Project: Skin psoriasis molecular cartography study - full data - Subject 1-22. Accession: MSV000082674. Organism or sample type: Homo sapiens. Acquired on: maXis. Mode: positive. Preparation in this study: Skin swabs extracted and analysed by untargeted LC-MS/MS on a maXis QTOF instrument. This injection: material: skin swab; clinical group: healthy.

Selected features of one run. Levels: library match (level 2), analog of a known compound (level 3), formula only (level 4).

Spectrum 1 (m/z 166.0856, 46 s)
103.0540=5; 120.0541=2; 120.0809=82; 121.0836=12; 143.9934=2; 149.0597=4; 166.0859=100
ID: Best structure, with high confidence: Phenylalanine, NC(Cc1ccccc1)C(=O)O (C9H11NO2, [M+H]+). Confidence 0.93.
Peaks:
166.0859 C9H12NO2+ precursor
149.0597 C9H9O2+
120.0809 C8H10N+ phenylalanine immonium
103.0540 C8H7+
Candidates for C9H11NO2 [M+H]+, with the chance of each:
Phenylalanine, NC(Cc1ccccc1)C(=O)O (0.93)
none of these (0.07)

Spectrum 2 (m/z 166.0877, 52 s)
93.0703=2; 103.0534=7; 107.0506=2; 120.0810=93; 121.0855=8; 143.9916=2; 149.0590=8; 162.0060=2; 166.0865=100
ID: Best structure, with high confidence: Phenylalanine, NC(Cc1ccccc1)C(=O)O (C9H11NO2, [M+H]+). Confidence 0.93.
Peaks:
166.0865 C9H12NO2+ precursor
149.0590 C9H9O2+
120.0810 C8H10N+ phenylalanine immonium
103.0534 C8H7+
Candidates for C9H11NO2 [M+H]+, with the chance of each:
Phenylalanine, NC(Cc1ccccc1)C(=O)O (0.93)
none of these (0.07)

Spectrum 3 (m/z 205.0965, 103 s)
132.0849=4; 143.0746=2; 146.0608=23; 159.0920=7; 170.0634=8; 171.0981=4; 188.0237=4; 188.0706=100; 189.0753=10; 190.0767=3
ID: [M+H]+ of Tryptophan (C11H12N2O2); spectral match. NC(Cc1c[nH]c2ccccc12)C(=O)O Alternative with the same formula: O=C(O)CNCc1c[nH]c2ccccc12.
Peaks:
188.0706 C11H10NO2+
159.0920 C10H11N2+
146.0608 C9H8NO+

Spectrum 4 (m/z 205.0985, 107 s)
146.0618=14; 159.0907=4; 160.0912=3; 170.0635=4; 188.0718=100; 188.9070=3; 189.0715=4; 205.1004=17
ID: [M+H]+, C11H12N2O2, C(c1c[nH]c2ccccc12)C(N)C(=O)O, Tryptophan [level 2] Alternative with the same formula: O=C(O)CNCc1c[nH]c2ccccc12.
Peaks:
188.0718 C11H10NO2+
159.0907 C10H11N2+

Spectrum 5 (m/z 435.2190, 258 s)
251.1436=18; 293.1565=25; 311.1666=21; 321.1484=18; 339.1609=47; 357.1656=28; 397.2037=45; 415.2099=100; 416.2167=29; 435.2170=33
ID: Tentative: Triamcinolone acetonide (C24H31FO6, [M+H]+), CC1(C)OC2CC3C4CCC5=CC(=O)C=CC5(C)C4(F)C(O)CC3(C)C2(C(=O)CO)O1, or a close isomer. Alternative with the same formula: CC1(C)OC2CC3C4CC=C5CC(=O)C=CC5(C)C4(F)C(O)CC3(C)C2(C(=O)CO)O1.
Peaks:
435.2170 C24H32FO6+ precursor
415.2099 C24H31O6+
397.2037 C21H30FO6+
311.1666 C17H24FO4+
293.1565 C17H22FO3+

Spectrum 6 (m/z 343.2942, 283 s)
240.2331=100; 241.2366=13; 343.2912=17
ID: Ion formula C19H39N2O3+; adduct and structure open. Confidence 1.00.
Peaks:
343.2912 C19H39N2O3+ precursor
240.2331 C15H30NO+

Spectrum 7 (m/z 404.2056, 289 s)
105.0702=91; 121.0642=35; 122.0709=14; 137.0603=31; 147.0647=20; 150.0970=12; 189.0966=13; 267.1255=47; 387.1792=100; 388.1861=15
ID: Ion formula C22H30NO6+; adduct and structure open. Confidence 0.96.
Peaks:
388.1861 C22H28O6+•
387.1792 C22H27O6+
267.1255 C17H17NO2+•
147.0647 C6H11O4+
137.0603 C8H9O2+
121.0642 C8H9O+
105.0702 C8H9+

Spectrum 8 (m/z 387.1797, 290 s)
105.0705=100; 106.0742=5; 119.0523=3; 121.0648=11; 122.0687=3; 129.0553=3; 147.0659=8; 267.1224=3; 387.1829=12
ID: C22H27O6+; most likely C22H26O6 as [M+H]+. No structure assigned. Confidence 0.90.
Peaks:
387.1829 C22H27O6+ precursor
147.0659 C6H11O4+
121.0648 C8H9O+
105.0705 C8H9+
Candidates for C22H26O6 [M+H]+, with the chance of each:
Cc1ccc(C2OC3COC(c4ccc(C)cc4)OC3C(C(O)CO)O2)cc1 (0.51)
Cc1ccc(C2OCC(C3OC(c4ccc(C)cc4)OC3C(O)CO)O2)cc1 (0.05)
Cc1ccc(C2OCC(C(O)C(O)C3COC(c4ccc(C)cc4)O3)O2)cc1 (0.04)
none of these (0.40)

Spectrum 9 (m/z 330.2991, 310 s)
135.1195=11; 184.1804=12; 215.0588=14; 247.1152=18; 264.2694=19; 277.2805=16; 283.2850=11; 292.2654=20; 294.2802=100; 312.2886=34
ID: Ion formula C19H40NO3+; adduct and structure open. Confidence 0.97.
Peaks:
312.2886 C19H38NO2+
294.2802 C19H36NO+
264.2694 C18H34N+
Candidates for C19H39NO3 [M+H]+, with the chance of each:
Penaresidin B, CC(C)CC(O)CCCCCCCCCCC1NC(CO)C1O (0.06)
Penaresidin A, CCC(C)C(O)CCCCCCCCCCC1NC(CO)C1O (0.05)
3,4-dihydroxy-N-pentadecylbutanamide, CCCCCCCCCCCCCCCNC(=O)CC(O)CO (0.05)
none of these (0.84)

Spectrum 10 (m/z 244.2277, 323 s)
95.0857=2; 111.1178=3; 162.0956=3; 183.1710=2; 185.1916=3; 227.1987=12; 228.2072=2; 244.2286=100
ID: Ion formula C14H30NO2+; adduct and structure open. Confidence 0.92.
Peaks:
244.2286 C14H30NO2+ precursor
227.1987 C14H27O2+
111.1178 C8H15+
95.0857 C7H11+

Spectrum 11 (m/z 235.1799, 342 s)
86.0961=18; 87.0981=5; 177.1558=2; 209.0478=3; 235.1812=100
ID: C14H23N2O+; most likely C14H22N2O as [M+H]+. No structure assigned. Confidence 0.92.
Peaks:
235.1812 C14H23N2O+ precursor
86.0961 C5H12N+

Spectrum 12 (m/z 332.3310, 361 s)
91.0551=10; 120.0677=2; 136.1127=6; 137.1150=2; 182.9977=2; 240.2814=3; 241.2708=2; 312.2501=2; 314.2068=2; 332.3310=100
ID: Ion formula C23H42N+; adduct and structure open. Confidence 0.94.
Peaks:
332.3310 C23H42N+ precursor
136.1127 C9H14N+
91.0551 C7H7+
Candidates, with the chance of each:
N-benzylhexadecan-1-amine, CCCCCCCCCCCCCCCCNCc1ccccc1 as [M+H]+ (0.08)
N-benzyl-14-methylpentadecan-1-amine, CC(C)CCCCCCCCCCCCCNCc1ccccc1 as [M+H]+ (0.07)
Benzyl-dimethyl-tetradecylammonium, CCCCCCCCCCCCCC[N+](C)(C)Cc1ccccc1 as [M]+ (0.07)
N-(3-phenylpropyl)tetradecan-1-amine, CCCCCCCCCCCCCCNCCCc1ccccc1 as [M+H]+ (0.06)
17-phenylheptadecan-1-amine, NCCCCCCCCCCCCCCCCCc1ccccc1 as [M+H]+ (0.05)
none of these (0.67)

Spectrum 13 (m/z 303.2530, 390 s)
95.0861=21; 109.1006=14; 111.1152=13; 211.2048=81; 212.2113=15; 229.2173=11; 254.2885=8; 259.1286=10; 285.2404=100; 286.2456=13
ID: C17H34O4, [M+H]+: MG 14:0 or an isomer (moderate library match).
Peaks:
285.2404 C17H33O3+
229.2173 C14H29O2+
211.2048 C14H27O+
109.1006 C8H13+
95.0861 C7H11+

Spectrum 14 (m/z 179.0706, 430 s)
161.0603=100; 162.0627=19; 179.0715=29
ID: Ion formula C10H11O3+; adduct and structure open. Possibly formed in the source. Confidence 1.00.
Peaks:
179.0715 C10H11O3+ precursor
161.0603 C10H9O2+

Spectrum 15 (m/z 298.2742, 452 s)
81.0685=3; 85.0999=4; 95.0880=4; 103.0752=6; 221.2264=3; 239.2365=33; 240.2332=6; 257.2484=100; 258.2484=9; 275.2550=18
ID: Ion formula C18H36NO2+; adduct and structure open. Confidence 0.95.
Peaks:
257.2484 C16H33O2+
240.2332 C15H30NO+
239.2365 C16H31O+
103.0752 C5H11O2+

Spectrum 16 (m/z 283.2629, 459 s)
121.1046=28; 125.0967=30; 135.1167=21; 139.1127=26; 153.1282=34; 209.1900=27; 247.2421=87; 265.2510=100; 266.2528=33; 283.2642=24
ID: Ion formula C18H35O2+; adduct and structure open. Confidence 1.00.
Peaks:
283.2642 C18H35O2+ precursor
265.2510 C18H33O+
247.2421 C18H31+
209.1900 C14H25O+
153.1282 C10H17O+
139.1127 C9H15O+
135.1167 C10H15+
125.0967 C8H13O+

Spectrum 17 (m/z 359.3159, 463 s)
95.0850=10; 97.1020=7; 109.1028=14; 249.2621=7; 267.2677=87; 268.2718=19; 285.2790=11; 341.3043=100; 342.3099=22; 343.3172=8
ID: Ion formula C21H43O4+; adduct and structure open. Class: Glycerolipids. Confidence 1.00.
Peaks:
341.3043 C21H41O3+
285.2790 C18H37O2+
267.2677 C18H35O+
97.1020 C7H13+
95.0850 C7H11+

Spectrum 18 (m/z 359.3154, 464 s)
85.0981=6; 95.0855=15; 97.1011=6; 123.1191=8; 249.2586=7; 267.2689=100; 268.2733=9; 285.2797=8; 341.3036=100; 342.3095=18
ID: Ion formula C21H43O4+; adduct and structure open. Class: Glycerolipids. Confidence 1.00.
Peaks:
341.3036 C21H41O3+
285.2797 C18H37O2+
267.2689 C18H35O+
249.2586 C18H33+
97.1011 C7H13+
95.0855 C7H11+

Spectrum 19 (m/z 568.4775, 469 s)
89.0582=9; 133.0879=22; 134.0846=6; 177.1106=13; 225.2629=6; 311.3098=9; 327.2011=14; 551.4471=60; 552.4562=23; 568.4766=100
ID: Ion formula C30H66NO8+; adduct and structure open. Confidence 0.98.
Peaks:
568.4766 C30H66NO8+ precursor
551.4471 C30H63O8+
327.2011 C14H31O8+

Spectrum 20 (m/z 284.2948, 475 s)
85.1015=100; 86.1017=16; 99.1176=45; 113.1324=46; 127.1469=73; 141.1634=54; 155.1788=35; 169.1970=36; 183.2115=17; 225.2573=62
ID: Ion formula C18H38NO+; adduct and structure open. Confidence 0.99.
Peaks:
225.2573 C16H33+
183.2115 C13H27+
155.1788 C11H23+
141.1634 C10H21+
127.1469 C9H19+
113.1324 C8H17+
99.1176 C7H15+
85.1015 C6H13+

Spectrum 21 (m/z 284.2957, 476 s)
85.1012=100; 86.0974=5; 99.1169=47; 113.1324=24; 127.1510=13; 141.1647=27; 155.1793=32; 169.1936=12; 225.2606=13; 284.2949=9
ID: Ion formula C18H38NO+; adduct and structure open. Confidence 0.99.
Peaks:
284.2949 C18H38NO+ precursor
169.1936 C12H25+
155.1793 C11H23+
141.1647 C10H21+
113.1324 C8H17+
99.1169 C7H15+
86.0974 C5H12N+
85.1012 C6H13+

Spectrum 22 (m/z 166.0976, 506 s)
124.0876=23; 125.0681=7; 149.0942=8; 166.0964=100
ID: C8H12N3O+; most likely C8H11N3O as [M+H]+. No structure assigned. Confidence 0.98.
Peaks:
166.0964 C8H12N3O+ precursor
149.0942 C8H11N3+•
124.0876 C6H10N3+
Candidates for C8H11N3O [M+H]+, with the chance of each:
N-(4,6-dimethylpyrimidin-2-yl)acetamide, CC(=O)Nc1nc(C)cc(C)n1 (0.15)
none of these (0.85)

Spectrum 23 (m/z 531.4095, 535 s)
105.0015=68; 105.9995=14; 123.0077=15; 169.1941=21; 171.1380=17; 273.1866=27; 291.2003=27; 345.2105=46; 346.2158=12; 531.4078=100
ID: C30H58O5S, [M+H]+: CCCCCCCCCCCCOC(=O)CCSCCC(=O)OCCCCCCC(O)CCCCC or an isomer (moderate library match). Chain isomers are possible.
Peaks:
531.4078 C30H59O5S+ precursor
345.2105 C18H33O4S+
291.2003 C15H31O3S+
169.1941 C12H25+
105.0015 C3H5O2S+

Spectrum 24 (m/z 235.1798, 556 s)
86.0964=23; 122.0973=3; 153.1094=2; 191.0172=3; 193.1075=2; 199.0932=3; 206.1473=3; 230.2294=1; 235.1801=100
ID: C14H23N2O+; most likely C14H22N2O as [M+H]+. No structure assigned. Confidence 0.96.
Peaks:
235.1801 C14H23N2O+ precursor
122.0973 C8H12N+
86.0964 C5H12N+

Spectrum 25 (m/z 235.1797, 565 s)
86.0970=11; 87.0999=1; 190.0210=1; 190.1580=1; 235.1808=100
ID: C14H23N2O+; most likely C14H22N2O as [M+H]+. No structure assigned. Confidence 0.96.
Peaks:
235.1808 C14H23N2O+ precursor
190.1580 C13H20N+
86.0970 C5H12N+

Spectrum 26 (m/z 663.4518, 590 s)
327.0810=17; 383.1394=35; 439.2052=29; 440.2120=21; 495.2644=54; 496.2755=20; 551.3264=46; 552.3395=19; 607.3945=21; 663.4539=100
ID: Level 3: C42H63O4P | [M+H]+ | Tris(2,4-di-tert-butylphenyl)phosphate or isomer | O(c1ccc(C(C)(C)C)cc1C(C)(C)C)P(=O)(Oc1ccc(C(C)(C)C)cc1C(C)(C)C)Oc1ccc(C(C)(C)C)cc1C(C)(C)C.
Peaks:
663.4539 C42H64O4P+ precursor
607.3945 C38H56O4P+
551.3264 C34H48O4P+
496.2755 C30H41O4P+•
495.2644 C30H40O4P+
440.2120 C26H33O4P+•
439.2052 C26H32O4P+
383.1394 C22H24O4P+
